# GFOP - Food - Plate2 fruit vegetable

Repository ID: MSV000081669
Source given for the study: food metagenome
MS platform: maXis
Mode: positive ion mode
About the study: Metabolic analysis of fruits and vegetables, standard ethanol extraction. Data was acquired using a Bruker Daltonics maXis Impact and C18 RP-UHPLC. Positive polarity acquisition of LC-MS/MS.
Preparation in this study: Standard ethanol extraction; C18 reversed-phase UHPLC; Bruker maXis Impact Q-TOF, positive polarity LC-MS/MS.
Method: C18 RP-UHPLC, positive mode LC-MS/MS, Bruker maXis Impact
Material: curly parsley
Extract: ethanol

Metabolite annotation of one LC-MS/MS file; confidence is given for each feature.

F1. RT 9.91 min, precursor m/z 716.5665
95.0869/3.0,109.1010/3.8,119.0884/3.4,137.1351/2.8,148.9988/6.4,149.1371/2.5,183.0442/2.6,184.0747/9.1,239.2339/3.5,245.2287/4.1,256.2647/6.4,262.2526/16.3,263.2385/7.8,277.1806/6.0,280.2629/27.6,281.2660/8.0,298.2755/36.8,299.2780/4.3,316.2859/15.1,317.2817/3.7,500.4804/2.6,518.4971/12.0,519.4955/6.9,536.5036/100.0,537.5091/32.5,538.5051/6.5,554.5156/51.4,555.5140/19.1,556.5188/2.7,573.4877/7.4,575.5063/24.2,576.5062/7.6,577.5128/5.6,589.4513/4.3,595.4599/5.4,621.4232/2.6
C40H78NO9+; most likely C40H77NO9 as [M+H]+. No structure assigned. Class: Fatty Acyls. Confidence 0.98.
Peak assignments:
184.0747 = C12H10NO+
256.2647 = C16H34NO+
262.2526 = C18H32N+
277.1806 = C17H25O3+
280.2629 = C18H34NO+
298.2755 = C18H36NO2+
316.2859 = C18H38NO3+
536.5036 = C34H66NO3+
554.5156 = C34H68NO4+
555.5140 = C38H67O2+
573.4877 = C37H65O4+

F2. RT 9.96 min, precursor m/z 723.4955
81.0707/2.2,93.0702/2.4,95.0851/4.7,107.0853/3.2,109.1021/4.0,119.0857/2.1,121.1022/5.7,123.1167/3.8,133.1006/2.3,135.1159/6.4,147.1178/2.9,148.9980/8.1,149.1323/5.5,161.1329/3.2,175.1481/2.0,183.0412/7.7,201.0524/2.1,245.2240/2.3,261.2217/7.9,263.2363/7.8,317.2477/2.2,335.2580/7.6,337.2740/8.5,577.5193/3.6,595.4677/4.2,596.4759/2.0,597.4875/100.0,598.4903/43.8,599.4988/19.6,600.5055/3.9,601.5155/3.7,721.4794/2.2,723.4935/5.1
C41H72O8P+; most likely C41H71O8P as [M+H]+. No structure assigned. Confidence 0.99.
Peak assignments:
95.0851 = C7H11+
135.1159 = C10H15+
149.1323 = C11H17+
183.0412 = C5H12O5P+
261.2217 = C18H29O+
263.2363 = C18H31O+
335.2580 = C21H35O3+
337.2740 = C21H37O3+
723.4935 = C41H72O8P+ precursor
Possible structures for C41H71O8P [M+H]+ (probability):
30% CCC=CCC=CCC=CCCCCCCCC(=O)OC(COC(=O)CCCCCCCC=CCC=CCCCCC)COP(=O)(O)OCC
70% not listed

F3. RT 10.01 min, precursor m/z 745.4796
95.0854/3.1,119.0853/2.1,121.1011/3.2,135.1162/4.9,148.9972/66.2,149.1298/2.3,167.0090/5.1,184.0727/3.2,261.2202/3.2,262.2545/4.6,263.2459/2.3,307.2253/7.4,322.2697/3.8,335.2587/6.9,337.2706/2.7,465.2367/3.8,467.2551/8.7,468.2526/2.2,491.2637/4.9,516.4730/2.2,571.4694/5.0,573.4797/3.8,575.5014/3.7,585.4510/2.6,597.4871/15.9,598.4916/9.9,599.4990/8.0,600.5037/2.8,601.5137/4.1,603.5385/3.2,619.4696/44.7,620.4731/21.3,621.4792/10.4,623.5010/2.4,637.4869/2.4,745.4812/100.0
C41H71NaO8P+; most likely C41H71O8P as [M+Na]+. No structure assigned. Class: Glycerophospholipids. Confidence 0.92.
Peak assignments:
95.0854 = C7H11+
121.1011 = C9H13+
135.1162 = C10H15+
148.9972 = C2H7NaO4P+
335.2587 = C21H35O3+
337.2706 = C19H38NaO3+
465.2367 = C23H39NaO6P+
598.4916 = C37H67NaO4+•
599.4990 = C37H68NaO4+
745.4812 = C41H71NaO8P+ precursor
Possible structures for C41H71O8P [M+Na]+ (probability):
30% CCC=CCC=CCC=CCCCCCCCC(=O)OC(COC(=O)CCCCCCCC=CCC=CCCCCC)COP(=O)(O)OCC
70% not listed

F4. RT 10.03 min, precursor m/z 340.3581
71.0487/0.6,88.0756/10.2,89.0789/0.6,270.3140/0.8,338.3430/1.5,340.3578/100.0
C22H46NO+; most likely C22H45NO as [M+H]+. No structure assigned. Confidence 0.99.
Peak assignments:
71.0487 = C4H7O+
88.0756 = C4H10NO+
340.3578 = C22H46NO+ precursor
Possible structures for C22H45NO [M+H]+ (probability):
6% N-octadecylbutanamide, CCCCCCCCCCCCCCCCCCNC(=O)CCC
4% 2-methyl-N-octadecylpropanamide, CCCCCCCCCCCCCCCCCCNC(=O)C(C)C
3% 4-octadecylmorpholine, CCCCCCCCCCCCCCCCCCN1CCOCC1
87% not listed

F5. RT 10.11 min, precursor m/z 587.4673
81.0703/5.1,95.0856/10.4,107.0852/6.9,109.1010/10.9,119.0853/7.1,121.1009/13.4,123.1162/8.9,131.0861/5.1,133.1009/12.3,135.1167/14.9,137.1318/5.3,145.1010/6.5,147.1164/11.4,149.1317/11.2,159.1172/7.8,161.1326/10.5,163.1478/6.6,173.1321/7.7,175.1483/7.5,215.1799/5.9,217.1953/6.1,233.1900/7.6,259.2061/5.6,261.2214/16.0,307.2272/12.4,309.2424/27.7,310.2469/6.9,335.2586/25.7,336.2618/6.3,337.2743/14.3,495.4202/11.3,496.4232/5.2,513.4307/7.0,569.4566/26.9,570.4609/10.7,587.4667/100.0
Ion formula C37H63O5+; adduct and structure open. Confidence 0.98.
Peak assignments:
81.0703 = C6H9+
95.0856 = C7H11+
107.0852 = C8H11+
109.1010 = C8H13+
119.0853 = C9H11+
121.1009 = C9H13+
123.1162 = C9H15+
131.0861 = C10H11+
133.1009 = C10H13+
135.1167 = C10H15+
137.1318 = C10H17+
145.1010 = C11H13+
147.1164 = C11H15+
149.1317 = C11H17+
159.1172 = C12H15+
161.1326 = C12H17+
163.1478 = C12H19+
173.1321 = C13H17+
175.1483 = C13H19+
215.1799 = C16H23+
217.1953 = C16H25+
233.1900 = C16H25O+
259.2061 = C18H27O+
261.2214 = C18H29O+
307.2272 = C19H31O3+
309.2424 = C19H33O3+
335.2586 = C21H35O3+
337.2743 = C21H37O3+
495.4202 = C34H55O2+ loss of C3H8O3
513.4307 = C34H57O3+ loss of C3H6O2
569.4566 = C37H61O4+ loss of H2O
587.4667 = C37H63O5+ precursor

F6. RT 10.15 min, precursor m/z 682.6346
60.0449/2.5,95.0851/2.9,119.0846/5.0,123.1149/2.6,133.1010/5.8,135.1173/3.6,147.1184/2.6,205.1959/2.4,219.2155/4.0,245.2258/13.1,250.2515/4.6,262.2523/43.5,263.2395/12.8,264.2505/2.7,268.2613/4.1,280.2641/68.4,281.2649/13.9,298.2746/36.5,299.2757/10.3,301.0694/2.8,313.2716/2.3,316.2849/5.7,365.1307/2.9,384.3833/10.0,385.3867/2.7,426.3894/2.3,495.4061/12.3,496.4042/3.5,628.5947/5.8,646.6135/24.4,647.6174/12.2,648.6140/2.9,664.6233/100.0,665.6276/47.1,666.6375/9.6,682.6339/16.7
C42H84NO5+; most likely C42H83NO5 as [M+H]+. No structure assigned. Class: Sphingolipids. Confidence 0.98.
Peak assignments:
119.0846 = C9H11+
133.1010 = C10H13+
245.2258 = C18H29+
262.2523 = C18H32N+
280.2641 = C18H34NO+
298.2746 = C18H36NO2+
316.2849 = C18H38NO3+
384.3833 = C24H50NO2+
646.6135 = C42H80NO3+ loss of 2 H2O
664.6233 = C42H82NO4+ loss of H2O
682.6339 = C42H84NO5+ precursor

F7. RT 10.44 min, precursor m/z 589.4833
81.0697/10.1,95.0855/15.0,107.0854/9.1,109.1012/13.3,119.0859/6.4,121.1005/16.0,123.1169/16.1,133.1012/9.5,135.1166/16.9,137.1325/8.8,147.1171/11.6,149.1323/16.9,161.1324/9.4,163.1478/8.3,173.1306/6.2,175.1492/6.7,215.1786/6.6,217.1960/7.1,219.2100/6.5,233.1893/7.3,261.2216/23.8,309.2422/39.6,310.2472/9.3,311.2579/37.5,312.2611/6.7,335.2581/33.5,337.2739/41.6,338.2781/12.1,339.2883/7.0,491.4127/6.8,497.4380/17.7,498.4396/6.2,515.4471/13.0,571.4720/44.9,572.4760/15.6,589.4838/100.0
Ion formula C37H65O5+; adduct and structure open. Confidence 1.00.
Peak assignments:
81.0697 = C6H9+
95.0855 = C7H11+
107.0854 = C8H11+
109.1012 = C8H13+
119.0859 = C9H11+
121.1005 = C9H13+
123.1169 = C9H15+
133.1012 = C10H13+
135.1166 = C10H15+
137.1325 = C10H17+
147.1171 = C11H15+
149.1323 = C11H17+
161.1324 = C12H17+
163.1478 = C12H19+
215.1786 = C16H23+
217.1960 = C16H25+
219.2100 = C16H27+
233.1893 = C16H25O+
261.2216 = C18H29O+
309.2422 = C19H33O3+
311.2579 = C19H35O3+
335.2581 = C21H35O3+
337.2739 = C21H37O3+
339.2883 = C21H39O3+
515.4471 = C34H59O3+ loss of C3H6O2
571.4720 = C37H63O4+ loss of H2O
589.4838 = C37H65O5+ precursor

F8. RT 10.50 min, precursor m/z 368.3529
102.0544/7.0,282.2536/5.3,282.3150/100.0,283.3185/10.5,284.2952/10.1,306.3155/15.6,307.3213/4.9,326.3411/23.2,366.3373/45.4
Best ion formula, uncertain: C23H46NO2+. Confidence 0.84.
Peak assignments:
102.0544 = C4H8NO2+
282.3150 = C19H40N+ loss of C4H6O2
284.2952 = C18H38NO+ loss of C5H8O
306.3155 = C21H40N+ loss of C2H6O2
326.3411 = C21H44NO+ loss of C2H2O

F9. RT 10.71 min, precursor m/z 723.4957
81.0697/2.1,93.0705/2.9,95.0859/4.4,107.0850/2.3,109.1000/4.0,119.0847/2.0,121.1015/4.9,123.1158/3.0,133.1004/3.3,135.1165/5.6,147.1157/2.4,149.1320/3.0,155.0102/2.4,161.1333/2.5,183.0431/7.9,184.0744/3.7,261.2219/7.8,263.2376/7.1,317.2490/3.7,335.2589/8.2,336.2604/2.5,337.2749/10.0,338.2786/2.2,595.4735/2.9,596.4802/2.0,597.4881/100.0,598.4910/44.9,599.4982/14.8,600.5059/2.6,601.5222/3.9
C41H72O8P+; most likely C41H71O8P as [M+H]+. No structure assigned. Confidence 0.99.
Peak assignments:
95.0859 = C7H11+
121.1015 = C9H13+
135.1165 = C10H15+
183.0431 = C12H7O2+
261.2219 = C18H29O+
263.2376 = C18H31O+
335.2589 = C21H35O3+
337.2749 = C21H37O3+
Possible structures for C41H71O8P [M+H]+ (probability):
30% CCC=CCC=CCC=CCCCCCCCC(=O)OC(COC(=O)CCCCCCCC=CCC=CCCCCC)COP(=O)(O)OCC
70% not listed

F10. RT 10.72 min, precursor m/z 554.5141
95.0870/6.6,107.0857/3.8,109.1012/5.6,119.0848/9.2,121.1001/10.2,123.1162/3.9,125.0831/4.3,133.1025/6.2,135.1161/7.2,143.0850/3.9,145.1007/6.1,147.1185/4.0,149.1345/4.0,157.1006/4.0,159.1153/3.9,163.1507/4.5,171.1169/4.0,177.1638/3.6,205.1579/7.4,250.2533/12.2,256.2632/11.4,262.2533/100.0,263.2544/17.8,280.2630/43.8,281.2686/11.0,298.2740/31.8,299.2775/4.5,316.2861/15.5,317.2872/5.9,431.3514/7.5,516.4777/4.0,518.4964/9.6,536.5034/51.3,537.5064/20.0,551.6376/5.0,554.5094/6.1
Ion formula C34H68NO4+; adduct and structure open. Confidence 1.00.
Peak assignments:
109.1012 = C8H13+
119.0848 = C9H11+
135.1161 = C10H15+
145.1007 = C11H13+
205.1579 = C14H21O+
250.2533 = C17H32N+
256.2632 = C16H34NO+
262.2533 = C18H32N+
280.2630 = C18H34NO+
298.2740 = C18H36NO2+
316.2861 = C18H38NO3+
536.5034 = C34H66NO3+ loss of H2O
554.5094 = C34H68NO4+ precursor

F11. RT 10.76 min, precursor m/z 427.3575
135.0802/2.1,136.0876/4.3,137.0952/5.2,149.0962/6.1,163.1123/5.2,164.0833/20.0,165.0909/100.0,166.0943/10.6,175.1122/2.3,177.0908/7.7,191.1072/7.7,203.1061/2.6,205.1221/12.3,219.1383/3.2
Ion formula C29H47O2+; adduct and structure open. Confidence 0.94.
Peak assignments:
137.0952 = C9H13O+
149.0962 = C10H13O+
163.1123 = C11H15O+
164.0833 = C10H12O2+•
165.0909 = C10H13O2+
177.0908 = C11H13O2+
191.1072 = C12H15O2+
205.1221 = C13H17O2+
Possible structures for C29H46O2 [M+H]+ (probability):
48% CC(C)=CCCC(C)=CCCC(C)CCCC1(C)CCc2c(C)c(O)c(C)c(C)c2O1
52% not listed

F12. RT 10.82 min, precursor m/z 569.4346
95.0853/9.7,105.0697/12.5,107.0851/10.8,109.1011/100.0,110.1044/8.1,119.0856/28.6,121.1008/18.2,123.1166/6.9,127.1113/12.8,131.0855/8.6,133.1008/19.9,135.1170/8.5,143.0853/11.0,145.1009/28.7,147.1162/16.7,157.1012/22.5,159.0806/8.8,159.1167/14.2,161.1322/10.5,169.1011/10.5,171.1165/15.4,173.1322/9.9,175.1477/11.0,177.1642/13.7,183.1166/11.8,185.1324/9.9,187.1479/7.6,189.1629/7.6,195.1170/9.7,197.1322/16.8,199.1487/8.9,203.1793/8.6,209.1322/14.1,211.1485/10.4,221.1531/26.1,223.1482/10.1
C40H57O2+; most likely C40H56O2 as [M+H]+. No structure assigned. Class: Prenol lipids. Confidence 0.91.
Peak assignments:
95.0853 = C7H11+
105.0697 = C8H9+
107.0851 = C8H11+
109.1011 = C8H13+
119.0856 = C9H11+
121.1008 = C9H13+
123.1166 = C9H15+
127.1113 = C8H15O+
131.0855 = C10H11+
133.1008 = C10H13+
135.1170 = C10H15+
143.0853 = C11H11+
145.1009 = C11H13+
147.1162 = C11H15+
157.1012 = C12H13+
159.0806 = C11H11O+
159.1167 = C12H15+
161.1322 = C12H17+
169.1011 = C13H13+
171.1165 = C13H15+
173.1322 = C13H17+
175.1477 = C13H19+
177.1642 = C13H21+
183.1166 = C14H15+
185.1324 = C14H17+
187.1479 = C14H19+
189.1629 = C14H21+
195.1170 = C15H15+
197.1322 = C15H17+
199.1487 = C15H19+
203.1793 = C15H23+
209.1322 = C16H17+
211.1485 = C16H19+
221.1531 = C14H21O2+
223.1482 = C17H19+
Possible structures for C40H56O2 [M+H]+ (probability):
30% Zeaxanthin, CC(C=CC=C(C)C=CC1=C(C)CC(O)CC1(C)C)=CC=CC=C(C)C=CC=C(C)C=CC1=C(C)CC(O)CC1(C)C
5% CC(C=CC=C(C)C=CC1=C(C)CCCC1(C)C)=CC=CC=C(C)C=CC=C(C)C1=CC2C(C)(C)CC(O)CC2(C)O1
4% Cryptocapsin, CC(C=CC=C(C)C=CC(=O)C1(C)CC(O)CC1(C)C)=CC=CC=C(C)C=CC=C(C)C=CC1=C(C)CCCC1(C)C
61% not listed

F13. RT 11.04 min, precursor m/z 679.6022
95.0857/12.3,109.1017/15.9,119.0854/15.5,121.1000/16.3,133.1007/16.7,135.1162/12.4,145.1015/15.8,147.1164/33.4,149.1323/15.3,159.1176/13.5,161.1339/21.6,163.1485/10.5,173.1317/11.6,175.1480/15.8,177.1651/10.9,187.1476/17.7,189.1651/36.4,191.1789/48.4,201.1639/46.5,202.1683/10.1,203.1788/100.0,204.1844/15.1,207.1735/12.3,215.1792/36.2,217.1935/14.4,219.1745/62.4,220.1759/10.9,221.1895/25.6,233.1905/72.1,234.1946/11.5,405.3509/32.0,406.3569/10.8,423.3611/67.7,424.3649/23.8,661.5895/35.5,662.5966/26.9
Best ion formula, uncertain: C46H79O3+. Confidence 0.69.
Peak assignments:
95.0857 = C7H11+
109.1017 = C8H13+
119.0854 = C9H11+
133.1007 = C10H13+
135.1162 = C10H15+
145.1015 = C11H13+
147.1164 = C11H15+
149.1323 = C11H17+
159.1176 = C12H15+
163.1485 = C12H19+
173.1317 = C13H17+
175.1480 = C13H19+
187.1476 = C14H19+
191.1789 = C14H23+
201.1639 = C15H21+
203.1788 = C15H23+
207.1735 = C14H23O+
215.1792 = C16H23+
219.1745 = C15H23O+
221.1895 = C15H25O+
233.1905 = C16H25O+
405.3509 = C30H45+
423.3611 = C30H47O+
661.5895 = C46H77O2+ loss of H2O
662.5966 = C46H78O2+•

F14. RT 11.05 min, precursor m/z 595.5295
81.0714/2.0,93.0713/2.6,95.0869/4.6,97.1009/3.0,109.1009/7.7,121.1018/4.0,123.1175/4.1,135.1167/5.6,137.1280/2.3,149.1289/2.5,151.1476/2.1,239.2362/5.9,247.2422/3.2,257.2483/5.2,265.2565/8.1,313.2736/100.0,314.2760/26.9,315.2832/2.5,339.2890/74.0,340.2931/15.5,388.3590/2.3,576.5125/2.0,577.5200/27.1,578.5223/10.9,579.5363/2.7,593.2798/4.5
Best ion formula, uncertain: C37H71O5+.
Peak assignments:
109.1009 = C8H13+
121.1018 = C9H13+
123.1175 = C9H15+
135.1167 = C10H15+
239.2362 = C16H31O+
257.2483 = C16H33O2+
313.2736 = C19H37O3+
339.2890 = C21H39O3+
577.5200 = C37H69O4+ loss of H2O

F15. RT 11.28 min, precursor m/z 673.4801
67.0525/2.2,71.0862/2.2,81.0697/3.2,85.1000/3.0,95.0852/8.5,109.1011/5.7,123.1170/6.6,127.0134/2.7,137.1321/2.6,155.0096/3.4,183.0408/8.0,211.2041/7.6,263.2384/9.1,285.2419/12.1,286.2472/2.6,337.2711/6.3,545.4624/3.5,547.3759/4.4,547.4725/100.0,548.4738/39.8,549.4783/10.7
C37H70O8P+; most likely C37H69O8P as [M+H]+. No structure assigned. Class: Glycerophospholipids. Confidence 0.98.
Peak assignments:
95.0852 = C7H11+
109.1011 = C8H13+
123.1170 = C9H15+
183.0408 = C5H12O5P+
285.2419 = C17H33O3+
547.3759 = C29H56O7P+
547.4725 = C35H63O4+
Possible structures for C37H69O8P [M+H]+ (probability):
44% CCCCCC=CCC=CCCCCCCCC(=O)OC(COC(=O)CCCCCCCCCCCCC)COP(=O)(O)OCC
4% CCCCCCC=CCCCCCCCC(=O)OCC(COP(=O)(O)OCC)OC(=O)CCCCCCCC=CCCCCCC
52% not listed

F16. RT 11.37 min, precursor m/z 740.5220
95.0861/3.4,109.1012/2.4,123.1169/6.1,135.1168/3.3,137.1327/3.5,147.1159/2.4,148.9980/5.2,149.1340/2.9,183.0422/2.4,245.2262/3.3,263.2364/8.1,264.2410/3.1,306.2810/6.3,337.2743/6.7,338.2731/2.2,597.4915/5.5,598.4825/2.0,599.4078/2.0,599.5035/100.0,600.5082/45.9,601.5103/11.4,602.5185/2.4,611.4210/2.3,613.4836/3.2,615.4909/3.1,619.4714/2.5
Fragments are those of a phosphatidylethanolamine. Mass fits PE 36:4, C41H74NO8P, as [M+H]+.
Peak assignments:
123.1169 = C9H15+
263.2364 = C18H31O+
337.2743 = C21H37O3+
599.5035 = C39H67O4+

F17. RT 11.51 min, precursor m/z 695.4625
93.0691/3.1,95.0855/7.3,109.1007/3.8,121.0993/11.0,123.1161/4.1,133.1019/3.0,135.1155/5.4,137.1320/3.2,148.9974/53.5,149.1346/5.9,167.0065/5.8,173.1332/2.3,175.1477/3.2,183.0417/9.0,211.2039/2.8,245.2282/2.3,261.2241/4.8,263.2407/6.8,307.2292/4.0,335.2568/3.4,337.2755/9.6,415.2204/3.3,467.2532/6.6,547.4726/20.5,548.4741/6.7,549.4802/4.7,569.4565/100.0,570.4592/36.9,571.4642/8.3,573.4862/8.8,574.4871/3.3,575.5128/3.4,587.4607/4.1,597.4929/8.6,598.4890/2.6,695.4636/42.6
C37H69NaO8P+; most likely C37H69O8P as [M+Na]+. No structure assigned. Class: Glycerophospholipids. Confidence 0.92.
Peak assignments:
95.0855 = C7H11+
123.1161 = C9H15+
148.9974 = C2H7NaO4P+
467.2532 = C23H41NaO6P+
547.4726 = C35H63O4+
573.4862 = C35H66NaO4+
Possible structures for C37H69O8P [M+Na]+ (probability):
24% CCCCCC=CCC=CCCCCCCCC(=O)OC(COC(=O)CCCCCCCCCCCCC)COP(=O)(O)OCC
6% CCCCCCC=CCCCCCCCC(=O)OCC(COP(=O)(O)OCC)OC(=O)CCCCCCCC=CCCCCCC
5% CCCCCC=CCCCCCCCC(=O)OCC(COP(=O)(O)OCC)OC(=O)CCCCCCCC=CCCCCCCC
4% CCCCCC=CCC=CCCCCCCCCCC(=O)OC(COC(=O)CCCCCCCCCCC)COP(=O)(O)OCC
61% not listed

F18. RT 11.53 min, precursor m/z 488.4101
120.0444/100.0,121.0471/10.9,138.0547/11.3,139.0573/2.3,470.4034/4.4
Ion formula C31H54NO3+; adduct and structure open. Class: Benzene and substituted derivatives. Confidence 0.92.
Peak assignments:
120.0444 = C7H6NO+
138.0547 = C7H8NO2+
Possible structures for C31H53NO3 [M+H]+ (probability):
22% 2-(tetracosanoylamino)benzoic acid, CCCCCCCCCCCCCCCCCCCCCCCC(=O)Nc1ccccc1C(=O)O
5% ethyl 4-(docosanoylamino)benzoate, CCCCCCCCCCCCCCCCCCCCCC(=O)Nc1ccc(C(=O)OCC)cc1
4% ethyl 2-(docosanoylamino)benzoate, CCCCCCCCCCCCCCCCCCCCCC(=O)Nc1ccccc1C(=O)OCC
69% not listed
